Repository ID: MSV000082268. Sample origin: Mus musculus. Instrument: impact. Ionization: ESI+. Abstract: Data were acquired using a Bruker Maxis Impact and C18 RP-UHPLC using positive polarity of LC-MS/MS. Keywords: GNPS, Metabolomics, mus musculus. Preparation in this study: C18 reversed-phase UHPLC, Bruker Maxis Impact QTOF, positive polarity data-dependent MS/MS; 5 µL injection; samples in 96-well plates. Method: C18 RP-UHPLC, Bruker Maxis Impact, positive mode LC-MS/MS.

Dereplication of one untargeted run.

spec = Spectrum(spectrum_id="F1", parent_mz=270.1925, precursor_charge="1+", rt_sec=54, ms2=[(211.1435, 100.0, "C11H19N2O2+ (CH5N3 lost)"), (183.1493, 70.0, "C10H19N2O+ (C2H5N3O lost)"), (270.1911, 20.6, "C12H24N5O2+ (precursor)"), (98.0604, 18.4, "C5H8NO+"), (141.1010, 12.5, "C7H13N2O+"), (138.1276, 9.6, "C9H16N+"), (212.1480, 8.7), (184.1523, 7.8), (166.1223, 7.0, "C10H16NO+"), (113.1063, 6.8, "C6H13N2+"), (253.1644, 4.4, "C12H21N4O2+ (NH3 lost)"), (110.0598, 3.9), (86.0967, 3.1), (159.0916, 2.8), (120.0791, 2.7), (182.1669, 2.1)])
Annotation: Ion C12H24N5O2+, likely [M+H]+ of C12H23N5O2; structure open. Class: Carboxylic acids and derivatives. Estimated probability 0.97.
Candidates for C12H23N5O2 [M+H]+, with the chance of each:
cyclo(L-Leu-Arg), CC(C)CC1NC(=O)C(CCCNC(=N)N)NC1=O, p=0.44
CCC(C)C1NC(=O)C(CCCNC(=N)N)NC1=O (in silico), p=0.07
something else, p=0.49

spec = Spectrum(spectrum_id="F2", parent_mz=328.1216, precursor_charge="1+", rt_sec=221, ms2=[(197.0634, 100.0, "C10H13O2S+"), (163.0754, 83.0, "C10H11O2+"), (140.9987, 65.0), (164.0826, 57.9, "C10H12O2+•"), (167.0180, 34.6), (135.0773, 24.0), (162.0210, 23.6, "C5H8NO3S+"), (223.0803, 20.1), (130.0502, 14.0, "C5H8NO3+"), (198.0647, 12.1), (116.0152, 10.6, "C4H6NOS+"), (120.0793, 9.2), (165.0874, 8.7), (84.0439, 7.6, "C4H6NO+"), (230.0479, 6.9, "C9H12NO4S+ (C6H10O lost)"), (86.0982, 6.8), (179.0545, 6.5), (199.0601, 6.4, "C9H11O5+"), (131.0487, 6.3, "C9H7O+"), (142.0041, 6.1), (224.0771, 6.1), (139.0228, 5.9), (149.0591, 5.5, "C9H9O2+"), (155.0113, 5.0)])
Annotation: Ion C15H22NO5S+, likely [M+H]+ of C15H21NO5S; structure open. Class: Carboxylic acids and derivatives. Estimated probability 0.98.

spec = Spectrum(spectrum_id="F3", parent_mz=608.3637, precursor_charge="1+", rt_sec=225, ms2=[(136.0756, 100.0, "C8H10NO+"), (187.1440, 96.8, "C9H19N2O2+"), (235.1438, 83.2, "C13H19N2O2+"), (263.1370, 60.3), (215.1387, 54.4, "C10H19N2O3+"), (364.1859, 38.9, "C18H26N3O5+"), (346.1753, 36.6, "C18H24N3O4+"), (120.0802, 20.4), (236.1467, 17.6), (229.1545, 16.1, "C11H21N2O3+"), (201.1219, 14.8), (245.1863, 14.3, "C12H25N2O3+"), (346.2337, 13.9, "C16H32N3O5+"), (129.1013, 13.2), (86.0963, 12.2, "C5H12N+"), (264.1436, 10.6), (365.1919, 9.9), (169.1347, 9.8), (197.1303, 9.5), (188.1474, 8.8), (431.2649, 8.5), (277.1193, 8.2), (459.2570, 7.9), (320.1619, 7.9), (169.0998, 7.6, "C13H13+"), (347.1770, 7.5), (173.1282, 7.1, "C8H17N2O2+"), (572.2211, 7.1)])
Annotation: Ion C30H50N5O8+, likely [M+H]+ of C30H49N5O8; structure open. Class: Carboxylic acids and derivatives. Estimated probability 0.97.

spec = Spectrum(spectrum_id="F4", parent_mz=741.3833, precursor_charge="1+", rt_sec=253, ms2=[(120.0798, 100.0), (463.2192, 89.5), (316.1652, 85.9, "C17H22N3O3+"), (277.1192, 63.5, "C15H13N6+"), (364.1502, 57.6, "C17H22N3O6+"), (576.3020, 38.9, "C28H42N5O8+"), (187.1072, 35.0, "C8H15N2O3+"), (279.1717, 33.7, "C18H21N3+•"), (235.1077, 32.8, "C12H15N2O3+"), (477.2347, 30.0), (166.0844, 29.2, "C7H10N4O+•"), (243.1358, 29.0), (390.2013, 26.2, "C20H28N3O5+"), (435.2249, 25.1), (207.1099, 23.9), (464.2247, 23.9), (334.1748, 22.0, "C17H24N3O4+"), (741.3867, 21.0, "C37H53N6O10+ (precursor)"), (215.1407, 20.6, "C13H17N3+•"), (548.3101, 19.8, "C32H42N3O5+"), (317.1704, 18.4), (365.1536, 18.3), (249.1236, 16.0, "C13H17N2O3+"), (278.1252, 13.3), (577.3045, 12.3), (558.2879, 11.7), (531.2835, 10.4, "C32H39N2O5+"), (159.1108, 9.7)])
Annotation: Ion C37H53N6O10+, likely [M+H]+ of C37H52N6O10; structure open. Class: Carboxylic acids and derivatives. Estimated probability 0.97.
Candidates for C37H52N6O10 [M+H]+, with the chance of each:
CCC(C)C(NC(=O)C(CCC(=O)O)NC(=O)C(Cc1ccccc1)NC(=O)C(CO)NC(=O)C(N)C(C)C)C(=O)NC(Cc1ccccc1)C(=O)O (in silico), p=0.09
CC(C)CC(NC(=O)C(CCC(=O)O)NC(=O)C(Cc1ccccc1)NC(=O)C(CO)NC(=O)C(N)C(C)C)C(=O)NC(Cc1ccccc1)C(=O)O (in silico), p=0.03
something else, p=0.88

spec = Spectrum(spectrum_id="F5", parent_mz=475.2328, precursor_charge="1+", rt_sec=282, ms2=[(171.1169, 100.0, "C13H15+"), (299.2010, 71.1, "C20H27O2+"), (145.1004, 28.0, "C11H13+"), (183.1178, 21.6), (131.0845, 18.0, "C10H11+"), (253.1956, 17.2, "C19H25+"), (300.2046, 14.7), (172.1191, 12.2), (157.1011, 11.5, "C12H13+"), (155.0844, 7.6, "C12H11+"), (143.0839, 6.9), (113.0250, 6.8), (184.1202, 5.4), (133.1000, 5.0, "C10H13+"), (254.1994, 4.5), (173.1291, 4.2), (147.1165, 4.1, "C11H15+"), (159.1156, 4.1, "C12H15+"), (238.1714, 3.9)])
Annotation: Ion C26H35O8+, likely [M+H]+ of C26H34O8; structure open. Estimated probability 0.92.
